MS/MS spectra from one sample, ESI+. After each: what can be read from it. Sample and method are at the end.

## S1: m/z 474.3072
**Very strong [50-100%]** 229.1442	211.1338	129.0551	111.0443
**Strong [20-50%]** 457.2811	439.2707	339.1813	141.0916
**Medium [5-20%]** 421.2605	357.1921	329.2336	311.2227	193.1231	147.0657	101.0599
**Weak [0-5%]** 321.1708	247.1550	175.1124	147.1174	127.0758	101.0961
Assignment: Ion formula C24H44NO8+; adduct and structure open. Confidence 0.97. Eluted at 290 s.
Peak formulas, by exact mass: m/z 101.0599 C5H9O2+; m/z 111.0443 C6H7O2+; m/z 129.0551 C6H9O3+; m/z 141.0916 C8H13O2+; m/z 147.0657 C6H11O4+; m/z 175.1124 C12H15O+; m/z 193.1231 C12H17O2+; m/z 211.1338 C12H19O3+; m/z 229.1442 C12H21O4+; m/z 247.1550 C12H23O5+; m/z 311.2227 C18H31O4+; m/z 329.2336 C18H33O5+; m/z 357.1921 C18H29O7+; m/z 421.2605 C24H37O6+ (2 H2O + NH3 lost); m/z 439.2707 C24H39O7+ (H2O + NH3 lost); m/z 457.2811 C24H41O8+ (NH3 lost)

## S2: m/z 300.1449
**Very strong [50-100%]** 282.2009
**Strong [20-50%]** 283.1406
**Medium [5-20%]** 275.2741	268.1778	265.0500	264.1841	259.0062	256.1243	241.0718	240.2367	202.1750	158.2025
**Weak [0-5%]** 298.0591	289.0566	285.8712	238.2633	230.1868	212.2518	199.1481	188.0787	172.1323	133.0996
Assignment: Unassigned. Eluted at 313 s.

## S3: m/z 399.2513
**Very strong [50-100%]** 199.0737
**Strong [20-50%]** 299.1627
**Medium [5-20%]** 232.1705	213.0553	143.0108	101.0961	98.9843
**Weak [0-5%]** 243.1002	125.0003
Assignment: [M+H]+ of C18H39O7P. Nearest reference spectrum Tri(butoxyethyl)phosphate, CCCCOCCOP(=O)(OCCOCCCC)OCCOCCCC; the fit is partial, so an isomer is as likely. (Organic acids and derivatives > Organic phosphoric acids and derivatives). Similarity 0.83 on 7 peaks. Eluted at 368 s.
Peak formulas, by exact mass: m/z 98.9843 H4O4P+; m/z 101.0961 C6H13O+; m/z 125.0003 C2H6O4P+; m/z 143.0108 C2H8O5P+; m/z 199.0737 C6H16O5P+; m/z 243.1002 C8H20O6P+; m/z 299.1627 C12H28O6P+

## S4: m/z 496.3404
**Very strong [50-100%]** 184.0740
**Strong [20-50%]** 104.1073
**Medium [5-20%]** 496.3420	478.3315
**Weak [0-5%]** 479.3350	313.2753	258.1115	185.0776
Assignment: Level 3: LPC 16:0 | C24H50NO7P | [M+H]+. Eluted at 461 s.
Peak formulas, by exact mass: m/z 104.1073 C5H14NO+; m/z 184.0740 C5H15NO4P+; m/z 313.2753 C19H37O3+; m/z 478.3315 C24H49NO6P+ (H2O lost); m/z 496.3420 precursor

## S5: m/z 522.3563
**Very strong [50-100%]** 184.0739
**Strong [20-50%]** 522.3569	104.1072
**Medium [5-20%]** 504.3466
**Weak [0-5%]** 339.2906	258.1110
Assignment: Lipid: LPC 18:1 (C26H52NO7P, [M+H]+). Double-bond position and branching are not determined. Eluted at 475 s.
Peak formulas, by exact mass: m/z 104.1072 C5H14NO+; m/z 184.0739 C5H15NO4P+; m/z 504.3466 C26H51NO6P+ (H2O lost); m/z 522.3569 precursor

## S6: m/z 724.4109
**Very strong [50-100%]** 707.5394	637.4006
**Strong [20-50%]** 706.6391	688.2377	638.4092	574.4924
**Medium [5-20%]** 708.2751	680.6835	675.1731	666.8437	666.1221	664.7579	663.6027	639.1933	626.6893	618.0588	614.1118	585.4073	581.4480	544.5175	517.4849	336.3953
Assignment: Unknown. Eluted at 486 s.

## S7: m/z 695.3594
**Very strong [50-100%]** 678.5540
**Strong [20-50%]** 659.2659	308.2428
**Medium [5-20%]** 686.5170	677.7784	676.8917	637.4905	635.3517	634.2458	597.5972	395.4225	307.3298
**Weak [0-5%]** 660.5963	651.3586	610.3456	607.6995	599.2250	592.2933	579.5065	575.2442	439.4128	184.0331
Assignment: No annotation. Eluted at 492 s.

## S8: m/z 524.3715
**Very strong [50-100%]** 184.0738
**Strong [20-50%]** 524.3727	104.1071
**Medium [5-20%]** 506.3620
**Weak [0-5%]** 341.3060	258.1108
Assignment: Level 3: LPC 18:0 | C26H54NO7P | [M+H]+. Eluted at 561 s.
Peak formulas, by exact mass: m/z 104.1071 C5H14NO+; m/z 184.0738 C5H15NO4P+; m/z 506.3620 C26H53NO6P+ (H2O lost); m/z 524.3727 precursor

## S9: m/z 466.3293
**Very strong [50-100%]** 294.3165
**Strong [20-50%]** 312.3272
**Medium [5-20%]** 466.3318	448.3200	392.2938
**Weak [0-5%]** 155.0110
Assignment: C23H49NO6P+; most likely C23H48NO6P as [M+H]+. No structure assigned. Likely class: Glycerophospholipids. Confidence 0.98. Eluted at 634 s.
Peak formulas, by exact mass: m/z 294.3165 C20H40N+; m/z 312.3272 C20H42NO+; m/z 392.2938 C20H43NO4P+ (C3H6O2 lost); m/z 448.3200 C23H47NO5P+ (H2O lost); m/z 466.3318 precursor

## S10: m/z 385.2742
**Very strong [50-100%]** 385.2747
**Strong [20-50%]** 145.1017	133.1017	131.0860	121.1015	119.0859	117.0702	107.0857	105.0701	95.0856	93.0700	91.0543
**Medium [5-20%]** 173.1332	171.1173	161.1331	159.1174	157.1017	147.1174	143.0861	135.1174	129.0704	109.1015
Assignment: Ion formula C25H37O3+; adduct and structure open. Confidence 1.00. Eluted at 721 s.
Peak formulas, by exact mass: m/z 91.0543 C7H7+; m/z 93.0700 C7H9+; m/z 95.0856 C7H11+; m/z 105.0701 C8H9+; m/z 107.0857 C8H11+; m/z 109.1015 C8H13+; m/z 117.0702 C9H9+; m/z 119.0859 C9H11+; m/z 121.1015 C9H13+; m/z 129.0704 C10H9+; m/z 131.0860 C10H11+; m/z 133.1017 C10H13+; m/z 135.1174 C10H15+; m/z 143.0861 C11H11+; m/z 145.1017 C11H13+; m/z 147.1174 C11H15+; m/z 157.1017 C12H13+; m/z 159.1174 C12H15+; m/z 161.1331 C12H17+; m/z 171.1173 C13H15+; m/z 173.1332 C13H17+; m/z 385.2747 precursor

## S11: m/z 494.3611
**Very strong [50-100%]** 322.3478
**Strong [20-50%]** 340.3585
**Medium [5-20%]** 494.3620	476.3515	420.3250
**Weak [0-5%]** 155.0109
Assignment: Lipid LPE O-20:1 (C25H52NO6P, [M+H]+); chains and positions are not fixed. Confidence 0.91. Eluted at 769 s.
Peak formulas, by exact mass: m/z 322.3478 C22H44N+; m/z 340.3585 C22H46NO+; m/z 420.3250 C22H47NO4P+ (C3H6O2 lost); m/z 476.3515 C25H51NO5P+ (H2O lost); m/z 494.3620 precursor

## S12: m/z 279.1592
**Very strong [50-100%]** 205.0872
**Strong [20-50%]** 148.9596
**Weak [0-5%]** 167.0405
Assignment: Ion formula C16H23O4+; adduct and structure open. Confidence 0.97. Eluted at 775 s.
Peak formulas, by exact mass: m/z 205.0872 C12H13O3+ (C4H10O lost)

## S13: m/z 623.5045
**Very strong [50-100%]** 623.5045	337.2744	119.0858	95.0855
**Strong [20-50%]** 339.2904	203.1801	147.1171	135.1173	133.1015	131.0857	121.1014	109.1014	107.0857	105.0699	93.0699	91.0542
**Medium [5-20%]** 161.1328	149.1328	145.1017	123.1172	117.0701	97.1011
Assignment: C41H67O4+; most likely C41H68O5 as [M+H-H2O]+. No structure assigned. Likely class: Glycerolipids. Confidence 0.93. Eluted at 853 s.
Peak formulas, by exact mass: m/z 91.0542 C7H7+; m/z 93.0699 C7H9+; m/z 95.0855 C7H11+; m/z 97.1011 C7H13+; m/z 105.0699 C8H9+; m/z 107.0857 C8H11+; m/z 109.1014 C8H13+; m/z 117.0701 C9H9+; m/z 119.0858 C9H11+; m/z 121.1014 C9H13+; m/z 123.1172 C9H15+; m/z 131.0857 C10H11+; m/z 133.1015 C10H13+; m/z 135.1173 C10H15+; m/z 145.1017 C11H13+; m/z 147.1171 C11H15+; m/z 149.1328 C11H17+; m/z 161.1328 C12H17+; m/z 203.1801 C15H23+; m/z 337.2744 C21H37O3+; m/z 339.2904 C21H39O3+; m/z 623.5045 precursor

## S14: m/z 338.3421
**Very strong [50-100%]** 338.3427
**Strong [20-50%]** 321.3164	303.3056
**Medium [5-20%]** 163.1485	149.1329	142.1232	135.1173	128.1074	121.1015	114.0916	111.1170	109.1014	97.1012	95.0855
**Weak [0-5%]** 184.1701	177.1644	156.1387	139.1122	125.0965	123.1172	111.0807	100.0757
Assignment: FA 22:1 amide, C22H43NO, [M+H]+ (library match). Eluted at 854 s.
Peak formulas, by exact mass: m/z 97.1012 C7H13+; m/z 109.1014 C8H13+; m/z 111.1170 C8H15+; m/z 114.0916 C6H12NO+; m/z 121.1015 C9H13+; m/z 123.1172 C9H15+; m/z 128.1074 C7H14NO+; m/z 135.1173 C10H15+; m/z 139.1122 C9H15O+; m/z 142.1232 C8H16NO+; m/z 149.1329 C11H17+; m/z 156.1387 C9H18NO+; m/z 163.1485 C12H19+; m/z 177.1644 C13H21+; m/z 184.1701 C11H22NO+; m/z 303.3056 C22H39+ (H2O + NH3 lost); m/z 321.3164 C22H41O+ (NH3 lost); m/z 338.3427 precursor

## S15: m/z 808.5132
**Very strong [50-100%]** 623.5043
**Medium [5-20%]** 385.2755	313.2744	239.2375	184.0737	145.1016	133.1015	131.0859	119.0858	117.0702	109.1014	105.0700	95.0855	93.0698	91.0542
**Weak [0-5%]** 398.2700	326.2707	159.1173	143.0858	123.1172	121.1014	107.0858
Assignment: PS 38:6, C44H74NO10P, [M+H]+; phosphatidylserine by its class-specific fragments. Eluted at 923 s.
Peak formulas, by exact mass: m/z 91.0542 C7H7+; m/z 93.0698 C7H9+; m/z 95.0855 C7H11+; m/z 105.0700 C8H9+; m/z 107.0858 C8H11+; m/z 109.1014 C8H13+; m/z 117.0702 C9H9+; m/z 119.0858 C9H11+; m/z 123.1172 C9H15+; m/z 131.0859 C10H11+; m/z 133.1015 C10H13+; m/z 145.1016 C11H13+; m/z 159.1173 C12H15+; m/z 239.2375 C16H31O+; m/z 313.2744 C19H37O3+; m/z 385.2755 C25H37O3+; m/z 398.2700 C25H36NO3+

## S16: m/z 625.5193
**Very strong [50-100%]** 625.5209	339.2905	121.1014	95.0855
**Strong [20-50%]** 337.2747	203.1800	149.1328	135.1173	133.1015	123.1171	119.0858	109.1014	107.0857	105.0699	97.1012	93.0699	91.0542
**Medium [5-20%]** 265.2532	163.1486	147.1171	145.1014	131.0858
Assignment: C41H69O4+; most likely C41H70O5 as [M+H-H2O]+. No structure assigned. Likely class: Glycerolipids. Confidence 0.98. Eluted at 928 s.
Peak formulas, by exact mass: m/z 91.0542 C7H7+; m/z 93.0699 C7H9+; m/z 95.0855 C7H11+; m/z 97.1012 C7H13+; m/z 105.0699 C8H9+; m/z 107.0857 C8H11+; m/z 109.1014 C8H13+; m/z 119.0858 C9H11+; m/z 121.1014 C9H13+; m/z 123.1171 C9H15+; m/z 131.0858 C10H11+; m/z 133.1015 C10H13+; m/z 135.1173 C10H15+; m/z 145.1014 C11H13+; m/z 147.1171 C11H15+; m/z 149.1328 C11H17+; m/z 163.1486 C12H19+; m/z 203.1800 C15H23+; m/z 265.2532 C18H33O+; m/z 337.2747 C21H37O3+; m/z 339.2905 C21H39O3+; m/z 625.5209 precursor

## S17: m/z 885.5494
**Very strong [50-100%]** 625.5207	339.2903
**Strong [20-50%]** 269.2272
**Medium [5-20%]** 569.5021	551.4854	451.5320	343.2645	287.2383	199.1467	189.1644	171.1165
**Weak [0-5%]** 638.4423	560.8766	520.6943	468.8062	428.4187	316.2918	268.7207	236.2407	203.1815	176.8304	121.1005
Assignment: C47H82O13P+; most likely C47H81O13P as [M+H]+. No structure assigned. Likely class: Glycerophospholipids. Confidence 0.95. Eluted at 936 s.
Peak formulas, by exact mass: m/z 121.1005 C9H13+; m/z 171.1165 C13H15+; m/z 189.1644 C14H21+; m/z 269.2272 C20H29+; m/z 287.2383 C20H31O+; m/z 339.2903 C21H39O3+; m/z 343.2645 C23H35O2+; m/z 551.4854 C38H63O2+

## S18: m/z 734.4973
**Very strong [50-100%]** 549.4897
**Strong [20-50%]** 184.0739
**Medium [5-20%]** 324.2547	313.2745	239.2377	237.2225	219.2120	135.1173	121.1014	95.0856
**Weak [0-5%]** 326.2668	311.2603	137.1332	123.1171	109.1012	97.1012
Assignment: phosphatidylserine; PS 32:1; C38H72NO10P; [M+H]+. Sum composition; the individual chains are not resolved. Eluted at 938 s.
Peak formulas, by exact mass: m/z 95.0856 C7H11+; m/z 109.1012 C8H13+; m/z 121.1014 C9H13+; m/z 123.1171 C9H15+; m/z 135.1173 C10H15+; m/z 219.2120 C16H27+; m/z 237.2225 C16H29O+; m/z 239.2377 C16H31O+; m/z 311.2603 C19H35O3+; m/z 313.2745 C19H37O3+; m/z 324.2547 C19H34NO3+; m/z 549.4897 C35H65O4+

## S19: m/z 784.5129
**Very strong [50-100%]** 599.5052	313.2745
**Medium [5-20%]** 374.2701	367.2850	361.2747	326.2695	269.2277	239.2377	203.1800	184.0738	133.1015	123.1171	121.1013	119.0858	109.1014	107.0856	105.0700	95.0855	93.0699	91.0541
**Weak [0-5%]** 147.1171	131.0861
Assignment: Lipid: PS 36:4 (C42H74NO10P, [M+H]+). Sum composition; the individual chains are not resolved. Eluted at 941 s.
Peak formulas, by exact mass: m/z 91.0541 C7H7+; m/z 93.0699 C7H9+; m/z 95.0855 C7H11+; m/z 105.0700 C8H9+; m/z 107.0856 C8H11+; m/z 109.1014 C8H13+; m/z 119.0858 C9H11+; m/z 121.1013 C9H13+; m/z 123.1171 C9H15+; m/z 131.0861 C10H11+; m/z 133.1015 C10H13+; m/z 147.1171 C11H15+; m/z 203.1800 C15H23+; m/z 239.2377 C16H31O+; m/z 269.2277 C20H29+; m/z 313.2745 C19H37O3+; m/z 326.2695 C19H36NO3+; m/z 361.2747 C23H37O3+; m/z 367.2850 C22H39O4+; m/z 374.2701 C23H36NO3+; m/z 599.5052 C39H67O4+

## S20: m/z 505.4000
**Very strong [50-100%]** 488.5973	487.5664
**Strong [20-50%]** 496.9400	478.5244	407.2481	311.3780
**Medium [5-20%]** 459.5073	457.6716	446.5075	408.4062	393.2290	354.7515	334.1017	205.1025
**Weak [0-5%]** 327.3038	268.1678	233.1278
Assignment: No confident match or formula. Eluted at 964 s.

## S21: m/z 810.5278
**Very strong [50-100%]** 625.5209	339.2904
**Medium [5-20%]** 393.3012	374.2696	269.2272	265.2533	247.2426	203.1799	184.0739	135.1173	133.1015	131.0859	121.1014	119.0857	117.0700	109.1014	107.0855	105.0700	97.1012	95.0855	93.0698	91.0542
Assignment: [M+H]+ of PS 38:5, C44H76NO10P (rule-based lipid annotation). Only the total of carbons and double bonds is known. Eluted at 964 s.
Peak formulas, by exact mass: m/z 91.0542 C7H7+; m/z 93.0698 C7H9+; m/z 95.0855 C7H11+; m/z 97.1012 C7H13+; m/z 105.0700 C8H9+; m/z 107.0855 C8H11+; m/z 109.1014 C8H13+; m/z 117.0700 C9H9+; m/z 119.0857 C9H11+; m/z 121.1014 C9H13+; m/z 131.0859 C10H11+; m/z 133.1015 C10H13+; m/z 135.1173 C10H15+; m/z 203.1799 C15H23+; m/z 247.2426 C18H31+; m/z 265.2533 C18H33O+; m/z 269.2272 C20H29+; m/z 339.2904 C21H39O3+; m/z 374.2696 C23H36NO3+; m/z 393.3012 C24H41O4+

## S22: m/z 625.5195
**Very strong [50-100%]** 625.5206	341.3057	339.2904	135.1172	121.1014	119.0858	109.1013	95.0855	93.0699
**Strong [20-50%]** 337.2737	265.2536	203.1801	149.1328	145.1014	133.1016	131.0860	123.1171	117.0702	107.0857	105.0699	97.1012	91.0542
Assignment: C41H69O4+; most likely C41H70O5 as [M+H-H2O]+. No structure assigned. Confidence 0.97. Eluted at 969 s.
Peak formulas, by exact mass: m/z 91.0542 C7H7+; m/z 93.0699 C7H9+; m/z 95.0855 C7H11+; m/z 97.1012 C7H13+; m/z 105.0699 C8H9+; m/z 107.0857 C8H11+; m/z 109.1013 C8H13+; m/z 117.0702 C9H9+; m/z 119.0858 C9H11+; m/z 121.1014 C9H13+; m/z 123.1171 C9H15+; m/z 131.0860 C10H11+; m/z 133.1016 C10H13+; m/z 135.1172 C10H15+; m/z 145.1014 C11H13+; m/z 149.1328 C11H17+; m/z 203.1801 C15H23+; m/z 265.2536 C18H33O+; m/z 337.2737 C21H37O3+; m/z 339.2904 C21H39O3+; m/z 341.3057 C21H41O3+; m/z 625.5206 precursor

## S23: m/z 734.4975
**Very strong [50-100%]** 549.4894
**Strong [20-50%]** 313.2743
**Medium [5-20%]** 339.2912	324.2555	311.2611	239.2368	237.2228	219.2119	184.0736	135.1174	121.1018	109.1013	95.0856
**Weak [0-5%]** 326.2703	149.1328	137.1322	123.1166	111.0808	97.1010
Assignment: Fragments are those of a phosphatidylserine. Mass fits PS 32:1, C38H72NO10P, as [M+H]+. Eluted at 980 s.
Peak formulas, by exact mass: m/z 95.0856 C7H11+; m/z 97.1010 C7H13+; m/z 109.1013 C8H13+; m/z 121.1018 C9H13+; m/z 123.1166 C9H15+; m/z 135.1174 C10H15+; m/z 149.1328 C11H17+; m/z 219.2119 C16H27+; m/z 237.2228 C16H29O+; m/z 239.2368 C16H31O+; m/z 313.2743 C19H37O3+; m/z 324.2555 C19H34NO3+; m/z 339.2912 C21H39O3+; m/z 549.4894 C35H65O4+

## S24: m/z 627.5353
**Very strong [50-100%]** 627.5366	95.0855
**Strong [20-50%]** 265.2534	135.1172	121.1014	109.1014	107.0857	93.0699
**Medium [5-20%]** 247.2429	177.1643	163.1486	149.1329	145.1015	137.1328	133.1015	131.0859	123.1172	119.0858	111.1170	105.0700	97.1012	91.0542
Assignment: C41H71O4+; most likely C41H72O5 as [M+H-H2O]+. No structure assigned. Confidence 0.99. Eluted at 993 s.
Peak formulas, by exact mass: m/z 91.0542 C7H7+; m/z 93.0699 C7H9+; m/z 95.0855 C7H11+; m/z 97.1012 C7H13+; m/z 105.0700 C8H9+; m/z 107.0857 C8H11+; m/z 109.1014 C8H13+; m/z 111.1170 C8H15+; m/z 119.0858 C9H11+; m/z 121.1014 C9H13+; m/z 123.1172 C9H15+; m/z 131.0859 C10H11+; m/z 133.1015 C10H13+; m/z 135.1172 C10H15+; m/z 137.1328 C10H17+; m/z 145.1015 C11H13+; m/z 149.1329 C11H17+; m/z 163.1486 C12H19+; m/z 177.1643 C13H21+; m/z 247.2429 C18H31+; m/z 265.2534 C18H33O+; m/z 627.5366 precursor

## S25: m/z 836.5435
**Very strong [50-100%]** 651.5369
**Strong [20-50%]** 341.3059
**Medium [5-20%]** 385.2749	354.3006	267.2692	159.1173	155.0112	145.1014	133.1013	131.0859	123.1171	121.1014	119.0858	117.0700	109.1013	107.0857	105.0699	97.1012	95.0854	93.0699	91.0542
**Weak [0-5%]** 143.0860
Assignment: Fragments are those of a phosphatidylserine. Mass fits PS 40:6, C46H78NO10P, as [M+H]+. Eluted at 1049 s.
Peak formulas, by exact mass: m/z 91.0542 C7H7+; m/z 93.0699 C7H9+; m/z 95.0854 C7H11+; m/z 97.1012 C7H13+; m/z 105.0699 C8H9+; m/z 107.0857 C8H11+; m/z 109.1013 C8H13+; m/z 117.0700 C9H9+; m/z 119.0858 C9H11+; m/z 121.1014 C9H13+; m/z 123.1171 C9H15+; m/z 131.0859 C10H11+; m/z 133.1013 C10H13+; m/z 143.0860 C11H11+; m/z 145.1014 C11H13+; m/z 155.0112 C3H8O5P+; m/z 159.1173 C12H15+; m/z 267.2692 C18H35O+; m/z 341.3059 C21H41O3+; m/z 354.3006 C21H40NO3+; m/z 385.2749 C25H37O3+

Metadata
Species: Homo sapiens
MS platform: LTQ Orbitrap Velos
Time: 72 h
Strain: Huh7 cell line
Method: positive ion mode lipidomics, LC-MS/MS
Material: cultured cells (lipid extract)
Treatment: vehicle (DMSO)
Study: A global lipid map defines a network essential for Zika virus replication
